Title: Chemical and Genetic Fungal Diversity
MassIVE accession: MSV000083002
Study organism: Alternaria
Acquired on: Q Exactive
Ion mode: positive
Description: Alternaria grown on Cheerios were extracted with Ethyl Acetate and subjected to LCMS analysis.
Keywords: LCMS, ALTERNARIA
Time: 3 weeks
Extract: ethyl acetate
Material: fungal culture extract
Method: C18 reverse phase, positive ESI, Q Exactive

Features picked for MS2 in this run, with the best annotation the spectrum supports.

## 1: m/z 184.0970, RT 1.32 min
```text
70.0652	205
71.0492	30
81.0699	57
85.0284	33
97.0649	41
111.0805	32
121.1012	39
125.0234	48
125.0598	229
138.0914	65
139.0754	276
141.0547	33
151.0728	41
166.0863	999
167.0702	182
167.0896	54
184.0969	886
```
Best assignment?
Likely formula C9H13NO3 ([M+H]+, ion C9H14NO3+). Confidence 0.79.
Candidates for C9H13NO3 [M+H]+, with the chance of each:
- 3-Aipta, CC(=O)C1=C(O)C(C(C)C)NC1=O (0.16)
- something else (0.84)
Assigned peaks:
- m/z 70.0652 C4H8N+ (C5H6O3 lost)
- m/z 81.0699 C6H9+ (C3H5NO3 lost)
- m/z 97.0649 C6H9O+ (C3H5NO2 lost)
- m/z 125.0234 C6H5O3+ (C3H9N lost)
- m/z 125.0598 C7H9O2+ (C2H5NO lost)
- m/z 138.0914 C8H12NO+ (CH2O2 lost)
- m/z 139.0754 C8H11O2+ (CH3NO lost)
- m/z 166.0863 C9H12NO2+ (H2O lost)
- m/z 167.0702 C9H11O3+ (NH3 lost)
- m/z 184.0969 C9H14NO3+ (precursor)

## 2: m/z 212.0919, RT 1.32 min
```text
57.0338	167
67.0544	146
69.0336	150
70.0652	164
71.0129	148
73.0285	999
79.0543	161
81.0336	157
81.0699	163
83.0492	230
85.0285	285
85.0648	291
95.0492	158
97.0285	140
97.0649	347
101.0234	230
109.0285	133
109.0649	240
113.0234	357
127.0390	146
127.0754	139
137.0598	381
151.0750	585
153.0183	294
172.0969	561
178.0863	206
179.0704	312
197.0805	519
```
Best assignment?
Ion formula C10H14NO4+; adduct and structure open. Confidence 0.97.
Assigned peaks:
- m/z 57.0338 C3H5O+ (C7H9NO3 lost)
- m/z 67.0544 C5H7+ (C5H7NO4 lost)
- m/z 69.0336 C4H5O+ (C6H9NO3 lost)
- m/z 70.0652 C4H8N+ (C6H6O4 lost)
- m/z 71.0129 C3H3O2+ (C7H11NO2 lost)
- m/z 73.0285 C3H5O2+ (C7H9NO2 lost)
- m/z 79.0543 C6H7+ (C4H7NO4 lost)
- m/z 81.0336 C5H5O+ (C5H9NO3 lost)
- m/z 81.0699 C6H9+ (C4H5NO4 lost)
- m/z 83.0492 C5H7O+ (C5H7NO3 lost)
- m/z 85.0285 C4H5O2+ (C6H9NO2 lost)
- m/z 85.0648 C5H9O+ (C5H5NO3 lost)
- m/z 95.0492 C6H7O+ (C4H7NO3 lost)
- m/z 97.0285 C5H5O2+ (C5H9NO2 lost)
- m/z 97.0649 C6H9O+ (C4H5NO3 lost)
- m/z 101.0234 C4H5O3+ (C6H9NO lost)
- m/z 109.0285 C6H5O2+ (C4H9NO2 lost)
- m/z 109.0649 C7H9O+ (C3H5NO3 lost)
- m/z 113.0234 C5H5O3+ (C5H9NO lost)
- m/z 127.0390 C6H7O3+ (C4H7NO lost)
- m/z 127.0754 C7H11O2+ (C3H3NO2 lost)
- m/z 137.0598 C8H9O2+ (C2H5NO2 lost)
- m/z 151.0750 C9H11O2+ (CH3NO2 lost)
- m/z 153.0183 C7H5O4+ (C3H9N lost)

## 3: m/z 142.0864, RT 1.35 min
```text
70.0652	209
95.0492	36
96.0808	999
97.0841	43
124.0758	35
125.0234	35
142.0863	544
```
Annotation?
Ion formula C7H12NO2+; adduct and structure open. Confidence 1.00.
Assigned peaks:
- m/z 70.0652 C4H8N+ (C3H4O2 lost)
- m/z 96.0808 C6H10N+ (CH2O2 lost)
- m/z 142.0863 C7H12NO2+ (precursor)

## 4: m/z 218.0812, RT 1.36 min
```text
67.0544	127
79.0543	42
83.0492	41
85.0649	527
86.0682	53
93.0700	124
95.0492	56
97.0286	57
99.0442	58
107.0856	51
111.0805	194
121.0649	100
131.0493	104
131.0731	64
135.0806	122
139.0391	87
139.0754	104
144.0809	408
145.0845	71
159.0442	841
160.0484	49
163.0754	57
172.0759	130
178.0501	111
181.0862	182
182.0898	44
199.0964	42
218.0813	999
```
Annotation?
Tentative composition C12H12NO3+. Confidence 0.81.
Assigned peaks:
- m/z 67.0544 C5H7+ (C7H5NO3 lost)
- m/z 79.0543 C6H7+ (C6H5NO3 lost)
- m/z 83.0492 C5H7O+ (C7H5NO2 lost)
- m/z 93.0700 C7H9+ (C5H3NO3 lost)
- m/z 95.0492 C6H7O+ (C6H5NO2 lost)
- m/z 97.0286 C5H5O2+ (C7H7NO lost)
- m/z 99.0442 C5H7O2+ (C7H5NO lost)
- m/z 121.0649 C8H9O+ (C4H3NO2 lost)
- m/z 131.0493 C9H7O+ (C3H5NO2 lost)
- m/z 135.0806 C9H11O+ (C3HNO2 lost)
- m/z 139.0391 C7H7O3+ (C5H5N lost)
- m/z 144.0809 C10H10N+ (C2H2O3 lost)
- m/z 159.0442 C10H7O2+ (C2H5NO lost)
- m/z 163.0754 C10H11O2+ (C2HNO lost)
- m/z 172.0759 C11H10NO+ (CH2O2 lost)
- m/z 178.0501 C9H8NO3+ (C3H4 lost)
- m/z 218.0813 C12H12NO3+ (precursor)

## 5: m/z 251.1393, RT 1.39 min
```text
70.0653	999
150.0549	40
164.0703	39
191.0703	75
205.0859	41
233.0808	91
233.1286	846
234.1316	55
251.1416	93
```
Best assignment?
Ion formula C13H19N2O3+; adduct and structure open. Confidence 0.98.
Assigned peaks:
- m/z 70.0653 C4H8N+ (C9H11NO3 lost)
- m/z 150.0549 C8H8NO2+ (C5H11NO lost)
- m/z 191.0703 C11H11O3+ (C2H8N2 lost)
- m/z 205.0859 C12H13O3+ (CH6N2 lost)
- m/z 233.1286 C13H17N2O2+ (H2O lost)
- m/z 251.1416 C13H19N2O3+ (precursor)

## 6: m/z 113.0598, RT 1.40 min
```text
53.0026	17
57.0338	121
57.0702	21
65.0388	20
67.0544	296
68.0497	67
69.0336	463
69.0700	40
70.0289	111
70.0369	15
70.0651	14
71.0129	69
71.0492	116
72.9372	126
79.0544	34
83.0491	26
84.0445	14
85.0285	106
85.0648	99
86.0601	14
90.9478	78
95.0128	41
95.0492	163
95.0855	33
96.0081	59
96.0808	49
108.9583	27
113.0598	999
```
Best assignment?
Ion formula C6H9O2+; adduct and structure open. Confidence 1.00.
Candidates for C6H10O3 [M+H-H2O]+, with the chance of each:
- (Hydroxyethyl)methacrylate, C=C(C)C(=O)OCCO (0.14)
- something else (0.86)
Assigned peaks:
- m/z 57.0338 C3H5O+ (C3H4O lost)
- m/z 57.0702 C4H9+ (C2O2 lost)
- m/z 65.0388 C5H5+ (CH4O2 lost)
- m/z 67.0544 C5H7+ (CH2O2 lost)
- m/z 69.0336 C4H5O+ (C2H4O lost)
- m/z 69.0700 C5H9+ (CO2 lost)
- m/z 71.0129 C3H3O2+ (C3H6 lost)
- m/z 71.0492 C4H7O+ (C2H2O lost)
- m/z 83.0491 C5H7O+ (CH2O lost)
- m/z 85.0285 C4H5O2+ (C2H4 lost)
- m/z 85.0648 C5H9O+ (CO lost)
- m/z 95.0492 C6H7O+ (H2O lost)
- m/z 113.0598 C6H9O2+ (precursor)

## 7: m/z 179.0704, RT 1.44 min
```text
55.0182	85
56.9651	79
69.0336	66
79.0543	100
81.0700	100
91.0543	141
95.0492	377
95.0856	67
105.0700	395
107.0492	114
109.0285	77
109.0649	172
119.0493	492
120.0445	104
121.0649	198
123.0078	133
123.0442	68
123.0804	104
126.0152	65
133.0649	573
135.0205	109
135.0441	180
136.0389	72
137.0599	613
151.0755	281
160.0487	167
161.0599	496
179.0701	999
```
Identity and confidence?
Likely formula C10H10O3 ([M+H]+, ion C10H11O3+). Confidence 0.84.
Candidates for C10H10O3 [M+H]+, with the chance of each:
- 3-methyl-3,4-dihydro-1H-isochromene-5,8-dione, CC1CC2=C(CO1)C(=O)C=CC2=O (0.11)
- something else (0.89)
Assigned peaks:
- m/z 55.0182 C3H3O+ (C7H8O2 lost)
- m/z 69.0336 C4H5O+ (C6H6O2 lost)
- m/z 79.0543 C6H7+ (C4H4O3 lost)
- m/z 81.0700 C6H9+ (C4H2O3 lost)
- m/z 91.0543 C7H7+ (C3H4O3 lost)
- m/z 95.0492 C6H7O+ (C4H4O2 lost)
- m/z 95.0856 C7H11+ (C3O3 lost)
- m/z 105.0700 C8H9+ (C2H2O3 lost)
- m/z 107.0492 C7H7O+ (C3H4O2 lost)
- m/z 109.0285 C6H5O2+ (C4H6O lost)
- m/z 109.0649 C7H9O+ (C3H2O2 lost)
- m/z 119.0493 C8H7O+ (C2H4O2 lost)
- m/z 121.0649 C8H9O+ (C2H2O2 lost)
- m/z 123.0442 C7H7O2+ (C3H4O lost)
- m/z 123.0804 C8H11O+ (C2O2 lost)
- m/z 133.0649 C9H9O+ (CH2O2 lost)
- m/z 135.0441 C8H7O2+ (C2H4O lost)
- m/z 137.0599 C8H9O2+ (C2H2O lost)
- m/z 151.0755 C9H11O2+ (CO lost)
- m/z 161.0599 C10H9O2+ (H2O lost)
- m/z 179.0701 C10H11O3+ (precursor)

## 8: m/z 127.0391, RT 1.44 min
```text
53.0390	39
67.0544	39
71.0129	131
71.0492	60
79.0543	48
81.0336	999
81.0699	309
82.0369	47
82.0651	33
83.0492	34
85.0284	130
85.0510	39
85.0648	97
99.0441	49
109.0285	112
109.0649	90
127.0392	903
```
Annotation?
Ion formula C6H7O3+; adduct and structure open. Confidence 1.00.
Assigned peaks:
- m/z 71.0129 C3H3O2+ (C3H4O lost)
- m/z 71.0492 C4H7O+ (C2O2 lost)
- m/z 81.0336 C5H5O+ (CH2O2 lost)
- m/z 85.0284 C4H5O2+ (C2H2O lost)
- m/z 99.0441 C5H7O2+ (CO lost)
- m/z 109.0285 C6H5O2+ (H2O lost)
- m/z 127.0392 C6H7O3+ (precursor)

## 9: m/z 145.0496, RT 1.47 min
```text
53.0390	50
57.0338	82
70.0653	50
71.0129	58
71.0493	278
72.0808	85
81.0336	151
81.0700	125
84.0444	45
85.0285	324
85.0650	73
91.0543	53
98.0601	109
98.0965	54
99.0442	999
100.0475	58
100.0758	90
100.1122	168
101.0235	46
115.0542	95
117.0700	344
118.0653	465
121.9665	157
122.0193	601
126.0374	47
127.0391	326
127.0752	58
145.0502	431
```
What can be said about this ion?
Ion formula C6H9O4+; adduct and structure open. Confidence 1.00.
Assigned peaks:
- m/z 53.0390 C4H5+ (C2H4O4 lost)
- m/z 57.0338 C3H5O+ (C3H4O3 lost)
- m/z 71.0129 C3H3O2+ (C3H6O2 lost)
- m/z 71.0493 C4H7O+ (C2H2O3 lost)
- m/z 81.0336 C5H5O+ (CH2O2 + H2O lost)
- m/z 85.0285 C4H5O2+ (C2H4O2 lost)
- m/z 99.0442 C5H7O2+ (CH2O2 lost)
- m/z 101.0235 C4H5O3+ (C2H4O lost)
- m/z 127.0391 C6H7O3+ (H2O lost)
- m/z 145.0502 C6H9O4+ (precursor)

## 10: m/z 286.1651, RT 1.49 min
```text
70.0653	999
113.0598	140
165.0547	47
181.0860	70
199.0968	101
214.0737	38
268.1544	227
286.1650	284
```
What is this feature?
Likely formula C14H23NO5 ([M+H]+, ion C14H24NO5+). Confidence 0.86.
Assigned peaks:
- m/z 70.0653 C4H8N+
- m/z 113.0598 C6H9O2+ (C8H15NO3 lost)
- m/z 181.0860 C10H13O3+ (C4H11NO2 lost)
- m/z 199.0968 C10H15O4+ (C4H9NO lost)
- m/z 268.1544 C14H22NO4+ (H2O lost)
- m/z 286.1650 C14H24NO5+ (precursor)

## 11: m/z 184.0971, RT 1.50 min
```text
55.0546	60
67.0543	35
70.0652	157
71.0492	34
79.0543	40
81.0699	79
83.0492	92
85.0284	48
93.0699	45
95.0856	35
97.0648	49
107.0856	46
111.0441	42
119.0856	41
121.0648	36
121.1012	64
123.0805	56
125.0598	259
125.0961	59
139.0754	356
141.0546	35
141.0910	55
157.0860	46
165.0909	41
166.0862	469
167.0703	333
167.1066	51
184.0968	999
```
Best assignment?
Ion formula C9H14NO3+; adduct and structure open. Confidence 1.00.
Assigned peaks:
- m/z 55.0546 C4H7+ (C5H7NO3 lost)
- m/z 67.0543 C5H7+ (C4H7NO3 lost)
- m/z 70.0652 C4H8N+ (C5H6O3 lost)
- m/z 71.0492 C4H7O+ (C5H7NO2 lost)
- m/z 79.0543 C6H7+ (C3H7NO3 lost)
- m/z 81.0699 C6H9+ (C3H5NO3 lost)
- m/z 83.0492 C5H7O+ (C4H7NO2 lost)
- m/z 85.0284 C4H5O2+ (C5H9NO lost)
- m/z 93.0699 C7H9+ (C2H5NO3 lost)
- m/z 95.0856 C7H11+ (C2H3NO3 lost)
- m/z 97.0648 C6H9O+ (C3H5NO2 lost)
- m/z 107.0856 C8H11+ (CH3NO3 lost)
- m/z 111.0441 C6H7O2+ (C3H7NO lost)
- m/z 121.0648 C8H9O+ (CH5NO2 lost)
- m/z 123.0805 C8H11O+ (CH3NO2 lost)
- m/z 125.0598 C7H9O2+ (C2H5NO lost)
- m/z 125.0961 C8H13O+ (CHNO2 lost)
- m/z 139.0754 C8H11O2+ (CH3NO lost)
- m/z 141.0546 C7H9O3+ (C2H5N lost)
- m/z 141.0910 C8H13O2+ (HNCO lost)
- m/z 157.0860 C8H13O3+ (HCN lost)
- m/z 166.0862 C9H12NO2+ (H2O lost)
- m/z 167.0703 C9H11O3+ (NH3 lost)
- m/z 184.0968 C9H14NO3+ (precursor)

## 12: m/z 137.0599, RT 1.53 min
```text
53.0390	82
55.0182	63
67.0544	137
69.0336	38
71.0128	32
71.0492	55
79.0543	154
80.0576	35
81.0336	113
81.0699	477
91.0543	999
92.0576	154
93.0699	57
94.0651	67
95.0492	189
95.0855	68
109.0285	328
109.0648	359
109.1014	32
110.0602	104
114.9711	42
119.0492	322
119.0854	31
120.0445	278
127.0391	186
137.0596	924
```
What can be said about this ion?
Ion formula C8H9O2+; adduct and structure open. Possibly formed in the source. Confidence 1.00.
Assigned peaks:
- m/z 53.0390 C4H5+ (C4H4O2 lost)
- m/z 55.0182 C3H3O+ (C5H6O lost)
- m/z 67.0544 C5H7+ (C3H2O2 lost)
- m/z 71.0492 C4H7O+ (C4H2O lost)
- m/z 79.0543 C6H7+ (C2H2O2 lost)
- m/z 81.0336 C5H5O+ (C3H4O lost)
- m/z 81.0699 C6H9+ (C2O2 lost)
- m/z 91.0543 C7H7+ (CH2O2 lost)
- m/z 93.0699 C7H9+ (CO2 lost)
- m/z 95.0492 C6H7O+ (C2H2O lost)
- m/z 109.0285 C6H5O2+ (C2H4 lost)
- m/z 109.0648 C7H9O+ (CO lost)
- m/z 119.0492 C8H7O+ (H2O lost)
- m/z 137.0596 C8H9O2+ (precursor)

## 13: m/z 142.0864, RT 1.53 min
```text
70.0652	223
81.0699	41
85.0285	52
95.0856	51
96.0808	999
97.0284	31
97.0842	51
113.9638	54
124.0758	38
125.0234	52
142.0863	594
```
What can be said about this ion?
Ion formula C7H12NO2+; adduct and structure open. Confidence 1.00.
Assigned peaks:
- m/z 70.0652 C4H8N+ (C3H4O2 lost)
- m/z 81.0699 C6H9+ (CH3NO2 lost)
- m/z 85.0285 C4H5O2+ (C3H7N lost)
- m/z 96.0808 C6H10N+ (CH2O2 lost)
- m/z 142.0863 C7H12NO2+ (precursor)

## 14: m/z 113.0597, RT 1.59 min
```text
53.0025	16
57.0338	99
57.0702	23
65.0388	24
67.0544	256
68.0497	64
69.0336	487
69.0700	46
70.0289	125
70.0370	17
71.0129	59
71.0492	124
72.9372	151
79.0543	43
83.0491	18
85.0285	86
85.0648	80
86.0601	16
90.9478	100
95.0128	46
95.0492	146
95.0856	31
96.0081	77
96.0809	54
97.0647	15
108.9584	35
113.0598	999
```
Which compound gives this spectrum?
Ion formula C6H9O2+; adduct and structure open. Confidence 1.00.
Candidates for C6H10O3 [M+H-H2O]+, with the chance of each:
- (Hydroxyethyl)methacrylate, C=C(C)C(=O)OCCO (0.14)
- something else (0.86)
Assigned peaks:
- m/z 57.0338 C3H5O+ (C3H4O lost)
- m/z 57.0702 C4H9+ (C2O2 lost)
- m/z 65.0388 C5H5+ (CH4O2 lost)
- m/z 67.0544 C5H7+ (CH2O2 lost)
- m/z 69.0336 C4H5O+ (C2H4O lost)
- m/z 69.0700 C5H9+ (CO2 lost)
- m/z 71.0129 C3H3O2+ (C3H6 lost)
- m/z 71.0492 C4H7O+ (C2H2O lost)
- m/z 85.0285 C4H5O2+ (C2H4 lost)
- m/z 85.0648 C5H9O+ (CO lost)
- m/z 95.0492 C6H7O+ (H2O lost)
- m/z 113.0598 C6H9O2+ (precursor)

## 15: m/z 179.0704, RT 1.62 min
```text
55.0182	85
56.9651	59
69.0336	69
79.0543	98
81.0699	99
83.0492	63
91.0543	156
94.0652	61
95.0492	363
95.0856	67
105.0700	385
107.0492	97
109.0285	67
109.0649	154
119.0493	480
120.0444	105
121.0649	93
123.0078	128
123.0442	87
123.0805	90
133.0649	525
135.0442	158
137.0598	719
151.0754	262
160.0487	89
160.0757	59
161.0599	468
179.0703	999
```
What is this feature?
Ion formula C10H11O3+; adduct and structure open. Confidence 1.00.
Assigned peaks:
- m/z 55.0182 C3H3O+ (C7H8O2 lost)
- m/z 69.0336 C4H5O+ (C6H6O2 lost)
- m/z 79.0543 C6H7+ (C4H4O3 lost)
- m/z 81.0699 C6H9+ (C4H2O3 lost)
- m/z 83.0492 C5H7O+ (C5H4O2 lost)
- m/z 91.0543 C7H7+ (C3H4O3 lost)
- m/z 95.0492 C6H7O+ (C4H4O2 lost)
- m/z 95.0856 C7H11+ (C3O3 lost)
- m/z 105.0700 C8H9+ (C2H2O3 lost)
- m/z 107.0492 C7H7O+ (C3H4O2 lost)
- m/z 109.0285 C6H5O2+ (C4H6O lost)
- m/z 109.0649 C7H9O+ (C3H2O2 lost)
- m/z 119.0493 C8H7O+ (C2H4O2 lost)
- m/z 121.0649 C8H9O+ (C2H2O2 lost)
- m/z 123.0442 C7H7O2+ (C3H4O lost)
- m/z 123.0805 C8H11O+ (C2O2 lost)
- m/z 133.0649 C9H9O+ (CH2O2 lost)
- m/z 135.0442 C8H7O2+ (C2H4O lost)
- m/z 137.0598 C8H9O2+ (C2H2O lost)
- m/z 151.0754 C9H11O2+ (CO lost)
- m/z 161.0599 C10H9O2+ (H2O lost)
- m/z 179.0703 C10H11O3+ (precursor)

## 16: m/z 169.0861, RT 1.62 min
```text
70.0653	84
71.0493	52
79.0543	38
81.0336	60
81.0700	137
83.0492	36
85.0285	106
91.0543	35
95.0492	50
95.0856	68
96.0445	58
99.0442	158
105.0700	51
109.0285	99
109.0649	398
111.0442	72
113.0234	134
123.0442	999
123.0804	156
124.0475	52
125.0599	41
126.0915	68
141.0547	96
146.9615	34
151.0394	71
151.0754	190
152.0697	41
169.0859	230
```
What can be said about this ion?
Likely formula C9H12O3 ([M+H]+, ion C9H13O3+). Confidence 0.89.
Assigned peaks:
- m/z 71.0493 C4H7O+ (C5H6O2 lost)
- m/z 81.0336 C5H5O+ (C4H8O2 lost)
- m/z 81.0700 C6H9+ (C3H4O3 lost)
- m/z 85.0285 C4H5O2+ (C5H8O lost)
- m/z 95.0492 C6H7O+ (C3H6O2 lost)
- m/z 95.0856 C7H11+ (C2H2O3 lost)
- m/z 99.0442 C5H7O2+ (C4H6O lost)
- m/z 105.0700 C8H9+ (CH2O2 + H2O lost)
- m/z 109.0285 C6H5O2+ (C3H8O lost)
- m/z 109.0649 C7H9O+ (C2H4O2 lost)
- m/z 111.0442 C6H7O2+ (C3H6O lost)
- m/z 113.0234 C5H5O3+ (C4H8 lost)
- m/z 123.0442 C7H7O2+ (C2H6O lost)
- m/z 123.0804 C8H11O+ (CH2O2 lost)
- m/z 125.0599 C7H9O2+ (C2H4O lost)
- m/z 141.0547 C7H9O3+ (C2H4 lost)
- m/z 151.0754 C9H11O2+ (H2O lost)
- m/z 169.0859 C9H13O3+ (precursor)

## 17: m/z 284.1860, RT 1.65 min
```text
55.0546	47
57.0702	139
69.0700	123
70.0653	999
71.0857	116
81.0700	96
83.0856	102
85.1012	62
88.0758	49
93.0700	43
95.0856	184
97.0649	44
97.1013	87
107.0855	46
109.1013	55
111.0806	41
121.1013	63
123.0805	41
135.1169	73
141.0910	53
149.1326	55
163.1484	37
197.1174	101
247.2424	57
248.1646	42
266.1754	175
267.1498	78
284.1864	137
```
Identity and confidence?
Ion formula C15H26NO4+; adduct and structure open. Likely class: Organooxygen compounds. Confidence 1.00.
Assigned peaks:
- m/z 55.0546 C4H7+
- m/z 57.0702 C4H9+
- m/z 69.0700 C5H9+
- m/z 70.0653 C4H8N+
- m/z 71.0857 C5H11+
- m/z 81.0700 C6H9+
- m/z 83.0856 C6H11+
- m/z 85.1012 C6H13+ (C9H13NO4 lost)
- m/z 88.0758 C4H10NO+ (C11H16O3 lost)
- m/z 93.0700 C7H9+ (C8H17NO4 lost)
- m/z 95.0856 C7H11+ (C8H15NO4 lost)
- m/z 97.0649 C6H9O+ (C9H17NO3 lost)
- m/z 97.1013 C7H13+ (C8H13NO4 lost)
- m/z 107.0855 C8H11+ (C7H15NO4 lost)
- m/z 109.1013 C8H13+ (C7H13NO4 lost)
- m/z 111.0806 C7H11O+ (C8H15NO3 lost)
- m/z 121.1013 C9H13+ (C6H13NO4 lost)
- m/z 123.0805 C8H11O+ (C7H15NO3 lost)
- m/z 135.1169 C10H15+ (C5H11NO4 lost)
- m/z 141.0910 C8H13O2+ (C7H13NO2 lost)
- m/z 149.1326 C11H17+ (C4H9NO4 lost)
- m/z 197.1174 C11H17O3+ (C4H9NO lost)
- m/z 248.1646 C15H22NO2+ (2 H2O lost)
- m/z 266.1754 C15H24NO3+ (H2O lost)
- m/z 284.1864 C15H26NO4+ (precursor)

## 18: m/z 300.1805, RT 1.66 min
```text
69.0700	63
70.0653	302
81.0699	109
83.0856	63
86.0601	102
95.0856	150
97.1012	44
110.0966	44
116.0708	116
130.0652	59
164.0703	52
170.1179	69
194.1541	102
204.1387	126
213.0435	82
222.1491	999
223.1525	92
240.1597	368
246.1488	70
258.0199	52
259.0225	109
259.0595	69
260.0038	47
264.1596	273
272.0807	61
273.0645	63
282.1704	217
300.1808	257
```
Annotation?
Ion formula C15H26NO5+; adduct and structure open. Confidence 0.99.
Assigned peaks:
- m/z 69.0700 C5H9+
- m/z 70.0653 C4H8N+
- m/z 81.0699 C6H9+
- m/z 83.0856 C6H11+
- m/z 86.0601 C4H8NO+
- m/z 95.0856 C7H11+
- m/z 97.1012 C7H13+
- m/z 110.0966 C7H12N+ (C8H14O5 lost)
- m/z 116.0708 C5H10NO2+ (C10H16O3 lost)
- m/z 130.0652 C9H8N+ (C6H18O5 lost)
- m/z 164.0703 C9H10NO2+ (C6H16O3 lost)
- m/z 170.1179 C9H16NO2+ (C6H10O3 lost)
- m/z 194.1541 C12H20NO+ (C3H6O4 lost)
- m/z 204.1387 C13H18NO+ (C2H8O4 lost)
- m/z 222.1491 C13H20NO2+ (C2H6O3 lost)
- m/z 240.1597 C13H22NO3+ (C2H4O2 lost)
- m/z 246.1488 C15H20NO2+ (3 H2O lost)
- m/z 264.1596 C15H22NO3+ (2 H2O lost)
- m/z 282.1704 C15H24NO4+ (H2O lost)
- m/z 300.1808 C15H26NO5+ (precursor)

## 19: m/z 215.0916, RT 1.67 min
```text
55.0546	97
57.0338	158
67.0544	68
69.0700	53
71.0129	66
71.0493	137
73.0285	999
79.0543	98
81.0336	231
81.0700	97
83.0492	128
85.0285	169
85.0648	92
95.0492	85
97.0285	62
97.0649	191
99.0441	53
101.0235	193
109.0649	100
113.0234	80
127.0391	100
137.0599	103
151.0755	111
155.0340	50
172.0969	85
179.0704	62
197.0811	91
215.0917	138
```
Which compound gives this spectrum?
Ion formula C10H15O5+; adduct and structure open. Confidence 0.99.
Candidates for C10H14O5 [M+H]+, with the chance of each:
- Decarestrictine Q, CC1CC2OC2C(=O)CC(O)CC(=O)O1 (0.06)
- Botryolide A, CC1CC2OC2C2OC2C(O)CC(=O)O1 (0.05)
- something else (0.89)
Assigned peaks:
- m/z 55.0546 C4H7+ (C6H8O5 lost)
- m/z 57.0338 C3H5O+ (C7H10O4 lost)
- m/z 67.0544 C5H7+ (C5H8O5 lost)
- m/z 69.0700 C5H9+ (C5H6O5 lost)
- m/z 71.0129 C3H3O2+ (C7H12O3 lost)
- m/z 71.0493 C4H7O+ (C6H8O4 lost)
- m/z 73.0285 C3H5O2+ (C7H10O3 lost)
- m/z 79.0543 C6H7+ (C4H8O5 lost)
- m/z 81.0336 C5H5O+ (C5H10O4 lost)
- m/z 81.0700 C6H9+ (C4H6O5 lost)
- m/z 83.0492 C5H7O+ (C5H8O4 lost)
- m/z 85.0285 C4H5O2+ (C6H10O3 lost)
- m/z 85.0648 C5H9O+ (C5H6O4 lost)
- m/z 95.0492 C6H7O+ (C4H8O4 lost)
- m/z 97.0285 C5H5O2+ (C5H10O3 lost)
- m/z 97.0649 C6H9O+ (C4H6O4 lost)
- m/z 99.0441 C5H7O2+ (C5H8O3 lost)
- m/z 101.0235 C4H5O3+ (C6H10O2 lost)
- m/z 109.0649 C7H9O+ (C3H6O4 lost)
- m/z 113.0234 C5H5O3+ (C5H10O2 lost)
- m/z 127.0391 C6H7O3+ (C4H8O2 lost)
- m/z 137.0599 C8H9O2+ (C2H6O3 lost)
- m/z 151.0755 C9H11O2+ (CH2O2 + H2O lost)
- m/z 155.0340 C7H7O4+ (C3H8O lost)
- m/z 179.0704 C10H11O3+ (2 H2O lost)
- m/z 197.0811 C10H13O4+ (H2O lost)
- m/z 215.0917 C10H15O5+ (precursor)

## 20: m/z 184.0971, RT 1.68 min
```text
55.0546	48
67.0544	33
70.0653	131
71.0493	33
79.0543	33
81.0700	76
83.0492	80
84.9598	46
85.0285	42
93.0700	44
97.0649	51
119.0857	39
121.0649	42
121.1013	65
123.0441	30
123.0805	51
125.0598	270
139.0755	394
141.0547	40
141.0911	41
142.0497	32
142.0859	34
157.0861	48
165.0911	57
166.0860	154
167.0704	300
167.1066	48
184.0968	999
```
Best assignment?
Ion formula C9H14NO3+; adduct and structure open. Confidence 1.00.
Assigned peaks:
- m/z 55.0546 C4H7+ (C5H7NO3 lost)
- m/z 67.0544 C5H7+ (C4H7NO3 lost)
- m/z 70.0653 C4H8N+ (C5H6O3 lost)
- m/z 71.0493 C4H7O+ (C5H7NO2 lost)
- m/z 79.0543 C6H7+ (C3H7NO3 lost)
- m/z 81.0700 C6H9+ (C3H5NO3 lost)
- m/z 83.0492 C5H7O+ (C4H7NO2 lost)
- m/z 85.0285 C4H5O2+ (C5H9NO lost)
- m/z 93.0700 C7H9+ (C2H5NO3 lost)
- m/z 97.0649 C6H9O+ (C3H5NO2 lost)
- m/z 121.0649 C8H9O+ (CH5NO2 lost)
- m/z 123.0441 C7H7O2+ (C2H7NO lost)
- m/z 123.0805 C8H11O+ (CH3NO2 lost)
- m/z 125.0598 C7H9O2+ (C2H5NO lost)
- m/z 139.0755 C8H11O2+ (CH3NO lost)
- m/z 141.0547 C7H9O3+ (C2H5N lost)
- m/z 141.0911 C8H13O2+ (HNCO lost)
- m/z 142.0497 C6H8NO3+ (C3H6 lost)
- m/z 142.0859 C7H12NO2+ (C2H2O lost)
- m/z 157.0861 C8H13O3+ (HCN lost)
- m/z 166.0860 C9H12NO2+ (H2O lost)
- m/z 167.0704 C9H11O3+ (NH3 lost)
- m/z 184.0968 C9H14NO3+ (precursor)
